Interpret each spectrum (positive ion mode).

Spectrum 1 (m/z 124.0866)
67.0541   1 "C5H7+"; 70.0231   2; 79.0541   1; 80.0493   4 "C5H6N+"; 81.0446   2 "C4H5N2+"; 81.0697   3; 82.0524   1; 82.0649   1 "C5H8N+"; 83.0601   6 "C4H7N2+"; 84.0441   1; 95.0487   1; 95.0853   1; 96.0442   4; 97.0759   1 "C5H9N2+"; 107.0601   3 "C6H7N2+"; 124.0866   100 "C6H10N3+ (precursor)"
Call: Ion formula C6H10N3+; adduct and structure open. Class: Diazines. (p = 1.00). Eluted at 572 s.

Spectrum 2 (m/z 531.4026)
55.0544   13 "C4H7+"; 57.0700   5 "C4H9+"; 67.0542   76 "C5H7+"; 69.0697   26 "C5H9+"; 79.0540   27 "C6H7+"; 81.0696   100 "C6H9+"; 83.0489   8 "C5H7O+"; 83.0852   21 "C6H11+"; 85.0645   5 "C5H9O+"; 91.0540   19 "C7H7+"; 93.0696   52 "C7H9+"; 95.0489   6 "C6H7O+"; 95.0852   59 "C7H11+"; 97.0645   11 "C6H9O+"; 97.1009   8 "C7H13+"; 105.0696   12 "C8H9+"; 107.0852   30 "C8H11+"; 109.1009   23 "C8H13+"; 111.0801   6 "C7H11O+"; 117.0695   9 "C9H9+"; 119.0852   12 "C9H11+"; 121.1008   23 "C9H13+"; 123.1164   14 "C9H15+"; 131.0851   11 "C10H11+"; 133.1008   19 "C10H13+"; 135.1164   15 "C10H15+"; 137.1321   5 "C10H17+"; 147.1164   8 "C11H15+"; 149.1320   25 "C11H17+"; 159.1163   13 "C12H15+"; 161.1319   6 "C12H17+"; 175.1476   5 "C13H19+"; 177.1270   6 "C12H17O+"; 195.1373   10 "C12H19O2+"; 263.2363   6 "C18H31O+"; 531.4031   82 "C33H55O5+ (precursor)"
Call: Ion formula C33H55O5+; adduct and structure open. (p = 0.99). Eluted at 573 s.

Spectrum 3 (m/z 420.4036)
55.0545   4; 57.0700   28 "C4H9+"; 67.0542   3; 69.0698   9 "C5H9+"; 71.0854   27 "C5H11+"; 81.0696   5 "C6H9+"; 83.0853   8 "C6H11+"; 85.1009   22 "C6H13+"; 89.0594   100; 95.0851   6 "C7H11+"; 97.1009   7 "C7H13+"; 99.1167   4; 107.0700   6 "C4H11O3+"; 109.1010   3; 111.1166   5 "C8H15+"; 130.0858   7; 133.0856   25; 151.0960   60 "C6H15O4+"; 153.0544   6; 403.3784   11 "C24H51O4+"; 404.3800   3
Call: Ion C24H54NO4+, likely [M+NH4]+ of C24H50O4; structure open. Class: Organooxygen compounds. (p = 0.99). Eluted at 571 s.
Ranked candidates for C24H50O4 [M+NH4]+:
  2-[2-(2-octadecoxyethoxy)ethoxy]ethanol, CCCCCCCCCCCCCCCCCCOCCOCCOCCO: 0.46
  CC(C)CCCCCCCCCCCCCCCOCCOCCOCCO (in silico): 0.06
  not listed: 0.48

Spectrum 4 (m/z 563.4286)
55.0544   19 "C4H7+"; 57.0700   10 "C4H9+"; 67.0542   53 "C5H7+"; 69.0697   36 "C5H9+"; 79.0540   55 "C6H7+"; 81.0697   56 "C6H9+"; 83.0488   11 "C5H7O+"; 83.0853   30 "C6H11+"; 91.0539   32 "C7H7+"; 93.0696   73 "C7H9+"; 95.0489   28 "C6H7O+"; 95.0852   51 "C7H11+"; 97.1009   24 "C7H13+"; 105.0696   33 "C8H9+"; 107.0852   22 "C8H11+"; 109.1008   21 "C8H13+"; 119.0852   22 "C9H11+"; 121.1009   23 "C9H13+"; 123.0800   11 "C8H11O+"; 129.0694   16 "C10H9+"; 133.1009   12 "C10H13+"; 135.1164   17 "C10H15+"; 143.0852   9 "C11H11+"; 145.1008   12 "C11H13+"; 147.1164   51 "C11H15+"; 161.1320   18 "C12H17+"; 171.1163   40 "C13H15+"; 189.1269   19 "C13H17O+"; 207.1373   34 "C13H19O2+"; 265.2513   9 "C18H33O+"; 281.1739   80 "C16H25O4+"; 282.2782   9; 308.2939   25; 339.2881   54 "C21H39O3+"; 545.4185   100 "C34H57O5+"; 546.4218   19
Call: Best ion formula, uncertain: C34H59O6+. (p = 0.81). Eluted at 573 s.

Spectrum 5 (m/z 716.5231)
55.0544   9 "C4H7+"; 57.0700   18 "C4H9+"; 67.0542   21 "C5H7+"; 69.0698   10 "C5H9+"; 71.0854   17 "C5H11+"; 79.0539   6 "C6H7+"; 81.0697   24 "C6H9+"; 83.0853   20 "C6H11+"; 85.1010   9 "C6H13+"; 93.0697   8 "C7H9+"; 95.0853   25 "C7H11+"; 97.1009   38 "C7H13+"; 107.0851   13 "C8H11+"; 109.1009   17 "C8H13+"; 121.1007   6 "C9H13+"; 123.1164   6 "C9H15+"; 125.0957   47 "C8H13O+"; 153.0907   7 "C9H13O2+"; 171.1010   10 "C9H15O3+"; 189.1116   57 "C9H17O4+"; 227.1271   100 "C12H19O4+"; 228.1304   8; 245.1373   6 "C12H21O5+"; 262.2526   7 "C18H32N+"; 282.2782   6 "C18H36NO+"; 306.2780   33 "C20H36NO+"; 313.2724   8 "C19H37O3+"; 339.2884   7 "C21H39O3+"; 397.2205   45; 398.2225   7; 415.2311   34; 511.3975   34; 512.4005   7; 575.5010   40 "C37H67O4+"; 576.5041   11; 681.4902   17
Call: [M+H]+ of PE 34:2, C39H74NO8P (rule-based lipid annotation). Eluted at 570 s.

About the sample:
Study organism: Alternaria
MS platform: Q Exactive
Study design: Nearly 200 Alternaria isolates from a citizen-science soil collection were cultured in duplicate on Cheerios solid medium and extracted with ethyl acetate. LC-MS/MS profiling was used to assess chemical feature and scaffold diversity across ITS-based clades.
Time: 3 weeks
Material: fungal culture extract
Extract: ethyl acetate
Method: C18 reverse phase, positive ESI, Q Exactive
Dataset: Chemical and Genetic Fungal Diversity
MassIVE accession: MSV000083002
